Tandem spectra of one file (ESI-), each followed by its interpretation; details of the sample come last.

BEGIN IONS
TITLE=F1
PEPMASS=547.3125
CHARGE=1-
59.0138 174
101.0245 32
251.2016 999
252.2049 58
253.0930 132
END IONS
Ion formula probably C27H47O11-. Estimated probability 0.72. Collision energy 27.5.
Peak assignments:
- m/z 253.0930 C9H17O8-
- m/z 251.2016 C16H27O2-
- m/z 59.0138 C2H3O2-

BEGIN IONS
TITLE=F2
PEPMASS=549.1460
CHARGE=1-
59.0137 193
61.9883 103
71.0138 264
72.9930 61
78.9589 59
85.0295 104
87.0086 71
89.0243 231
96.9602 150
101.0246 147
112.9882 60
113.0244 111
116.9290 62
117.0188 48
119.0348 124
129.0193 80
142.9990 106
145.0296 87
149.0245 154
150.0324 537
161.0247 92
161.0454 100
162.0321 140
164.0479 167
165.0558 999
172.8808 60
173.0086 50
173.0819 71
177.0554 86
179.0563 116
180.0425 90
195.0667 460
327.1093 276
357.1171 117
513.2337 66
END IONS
Composition C22H29O16-; not identified further. Estimated probability 0.98. Collision energy 27.5.
Peak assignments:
- m/z 327.1093 C15H19O8-
- m/z 195.0667 C10H11O4-
- m/z 179.0563 C6H11O6-
- m/z 177.0554 C10H9O3-
- m/z 173.0819 C8H13O4-
- m/z 173.0086 C6H5O6-
- m/z 165.0558 C9H9O3-
- m/z 164.0479 C9H8O3-•
- m/z 162.0321 C9H6O3-•
- m/z 161.0454 C6H9O5-
- m/z 161.0247 C9H5O3-
- m/z 150.0324 C8H6O3-•
- m/z 149.0245 C8H5O3-
- m/z 145.0296 C9H5O2-
- m/z 142.9990 C5H3O5-
- m/z 129.0193 C5H5O4-
- m/z 119.0348 C4H7O4-
- m/z 117.0188 C4H5O4-
- m/z 113.0244 C5H5O3-
- m/z 112.9882 C4HO4-
- m/z 101.0246 C4H5O3-
- m/z 89.0243 C3H5O3-
- m/z 87.0086 C3H3O3-
- m/z 85.0295 C4H5O2-
- m/z 72.9930 C2HO3-
- m/z 71.0138 C3H3O2-
- m/z 59.0137 C2H3O2-

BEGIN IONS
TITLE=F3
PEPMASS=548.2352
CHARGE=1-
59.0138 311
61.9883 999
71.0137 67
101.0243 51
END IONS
Ion formula probably C24H38NO13-. Estimated probability 0.57. Collision energy 27.5.
Peak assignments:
- m/z 101.0243 C4H5O3-
- m/z 71.0137 C3H3O2-
- m/z 59.0138 C2H3O2-

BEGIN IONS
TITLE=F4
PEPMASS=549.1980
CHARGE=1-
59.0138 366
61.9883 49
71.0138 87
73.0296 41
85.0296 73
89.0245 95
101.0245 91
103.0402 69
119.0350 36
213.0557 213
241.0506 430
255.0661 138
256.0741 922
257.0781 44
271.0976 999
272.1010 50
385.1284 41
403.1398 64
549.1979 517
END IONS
Likely formula C27H34O12 ([M-H]-, ion C27H33O12-). Estimated probability 0.99. Collision energy 27.5.
Peak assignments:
- m/z 549.1979 precursor
- m/z 403.1398 C21H23O8-
- m/z 271.0976 C16H15O4-
- m/z 256.0741 C15H12O4-•
- m/z 255.0661 C15H11O4-
- m/z 241.0506 C14H9O4-
- m/z 213.0557 C13H9O3-
- m/z 103.0402 C4H7O3-
- m/z 101.0245 C4H5O3-
- m/z 89.0245 C3H5O3-
- m/z 85.0296 C4H5O2-
- m/z 73.0296 C3H5O2-
- m/z 71.0138 C3H3O2-
- m/z 59.0138 C2H3O2-

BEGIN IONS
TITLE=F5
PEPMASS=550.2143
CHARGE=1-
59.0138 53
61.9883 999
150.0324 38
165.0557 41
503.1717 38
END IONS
The ion is best explained as C23H36NO14-. Collision energy 27.5.
Peak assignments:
- m/z 165.0557 C9H9O3-
- m/z 59.0138 C2H3O2-

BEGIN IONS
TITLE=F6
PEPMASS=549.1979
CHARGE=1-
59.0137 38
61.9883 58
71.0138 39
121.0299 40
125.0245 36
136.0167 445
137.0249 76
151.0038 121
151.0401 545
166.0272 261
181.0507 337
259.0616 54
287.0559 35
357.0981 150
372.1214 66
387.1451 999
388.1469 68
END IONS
Likely formula C27H34O12 ([M-H]-, ion C27H33O12-). Estimated probability 0.99. Collision energy 27.5.
Ranked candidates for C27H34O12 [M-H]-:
- Eucommin A, COc1cc(C2OCC3C(c4cc(OC)c(OC5OC(CO)C(O)C(O)C5O)c(OC)c4)OCC23)ccc1O 0.16
- Isoeucommin A, COc1cc(C2OCC3C(c4cc(OC)c(O)c(OC)c4)OCC23)ccc1OC1OC(CO)C(O)C(O)C1O 0.06
- other 0.78
Peak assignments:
- m/z 387.1451 C21H23O7-
- m/z 357.0981 C19H17O7-
- m/z 259.0616 C14H11O5-
- m/z 181.0507 C9H9O4-
- m/z 166.0272 C8H6O4-•
- m/z 151.0401 C8H7O3-
- m/z 137.0249 C7H5O3-
- m/z 136.0167 C7H4O3-•
- m/z 121.0299 C7H5O2-

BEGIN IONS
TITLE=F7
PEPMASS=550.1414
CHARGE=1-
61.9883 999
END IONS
Precursor ion composition C21H28NO16-; no structure assigned. Collision energy 27.5.

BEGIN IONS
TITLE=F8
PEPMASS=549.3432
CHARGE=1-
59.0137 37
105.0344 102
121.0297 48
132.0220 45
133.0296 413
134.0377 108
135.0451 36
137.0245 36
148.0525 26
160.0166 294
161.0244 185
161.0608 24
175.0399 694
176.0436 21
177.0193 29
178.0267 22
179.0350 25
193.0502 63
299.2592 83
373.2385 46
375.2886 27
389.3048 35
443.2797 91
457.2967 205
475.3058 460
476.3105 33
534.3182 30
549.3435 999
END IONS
Composition C31H49O8-; not identified further. Estimated probability 1.00. Collision energy 27.5.
Peak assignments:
- m/z 549.3435 precursor
- m/z 457.2967 C28H41O5-
- m/z 373.2385 C23H33O4-
- m/z 299.2592 C18H35O3-
- m/z 193.0502 C10H9O4-
- m/z 177.0193 C9H5O4-
- m/z 175.0399 C10H7O3-
- m/z 161.0244 C9H5O3-
- m/z 137.0245 C7H5O3-
- m/z 135.0451 C8H7O2-
- m/z 134.0377 C8H6O2-•
- m/z 133.0296 C8H5O2-
- m/z 121.0297 C7H5O2-
- m/z 105.0344 C7H5O-
- m/z 59.0137 C2H3O2-

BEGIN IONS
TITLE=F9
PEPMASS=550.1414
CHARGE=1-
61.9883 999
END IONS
Precursor ion composition C21H28NO16-; no structure assigned. Collision energy 27.5.

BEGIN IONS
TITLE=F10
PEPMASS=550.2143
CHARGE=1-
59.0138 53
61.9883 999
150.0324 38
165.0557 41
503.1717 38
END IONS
Precursor ion composition C23H36NO14-; no structure assigned. Collision energy 27.5.
Peak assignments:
- m/z 165.0557 C9H9O3-
- m/z 59.0138 C2H3O2-

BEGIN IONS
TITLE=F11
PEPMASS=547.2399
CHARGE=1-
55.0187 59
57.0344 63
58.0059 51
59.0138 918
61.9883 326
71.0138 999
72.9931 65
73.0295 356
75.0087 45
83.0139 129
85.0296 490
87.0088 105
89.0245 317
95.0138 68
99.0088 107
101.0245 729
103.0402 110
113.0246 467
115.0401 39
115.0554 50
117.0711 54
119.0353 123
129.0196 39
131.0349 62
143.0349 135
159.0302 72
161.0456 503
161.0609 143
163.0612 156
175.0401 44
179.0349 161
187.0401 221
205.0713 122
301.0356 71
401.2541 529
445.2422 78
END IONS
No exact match. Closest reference: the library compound, CC1(C)C2CC=C(COC3OC(COC4OCC(O)(CO)C4O)C(O)C(O)C3O)C1C2 ([M+HCOO]- 491.2134), shifted by +56.0262 (+C3H4O). (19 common, 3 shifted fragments) Likely C24H38O11, observed as [M+HCOO]-. The formula is firmer than the structure. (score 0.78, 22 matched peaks). Collision energy 27.5.
Peak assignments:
- m/z 161.0456 C6H9O5-
- m/z 159.0302 C6H7O5-
- m/z 143.0349 C6H7O4-
- m/z 131.0349 C5H7O4-
- m/z 129.0196 C5H5O4-
- m/z 115.0401 C5H7O3-
- m/z 113.0246 C5H5O3-
- m/z 101.0245 C4H5O3-
- m/z 99.0088 C4H3O3-
- m/z 95.0138 C5H3O2-
- m/z 89.0245 C3H5O3-
- m/z 87.0088 C3H3O3-
- m/z 85.0296 C4H5O2-
- m/z 83.0139 C4H3O2-
- m/z 75.0087 C2H3O3-
- m/z 73.0295 C3H5O2-
- m/z 72.9931 C2HO3-
- m/z 71.0138 C3H3O2-
- m/z 59.0138 C2H3O2-
- m/z 57.0344 C3H5O-
- m/z 55.0187 C3H3O-

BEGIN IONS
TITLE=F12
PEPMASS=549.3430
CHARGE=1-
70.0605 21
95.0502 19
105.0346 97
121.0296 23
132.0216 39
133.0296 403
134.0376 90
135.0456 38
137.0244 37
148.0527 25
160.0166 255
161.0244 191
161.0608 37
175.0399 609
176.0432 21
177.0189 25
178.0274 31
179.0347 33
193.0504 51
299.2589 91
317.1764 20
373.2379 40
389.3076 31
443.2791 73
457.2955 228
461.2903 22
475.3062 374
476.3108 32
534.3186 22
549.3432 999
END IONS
Composition C31H49O8-; not identified further. Estimated probability 1.00. Collision energy 27.5.
Peak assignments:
- m/z 549.3432 precursor
- m/z 389.3076 C25H41O3-
- m/z 193.0504 C10H9O4-
- m/z 179.0347 C9H7O4-
- m/z 177.0189 C9H5O4-
- m/z 175.0399 C10H7O3-
- m/z 161.0608 C10H9O2-
- m/z 161.0244 C9H5O3-
- m/z 137.0244 C7H5O3-
- m/z 135.0456 C8H7O2-
- m/z 134.0376 C8H6O2-•
- m/z 133.0296 C8H5O2-
- m/z 105.0346 C7H5O-

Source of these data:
Source given for the study: Arundina graminifolia
Mass spectrometer: Q Exactive
Title: Reference metabolome of Arundina graminifolia, several tissues, redundant spectra removed
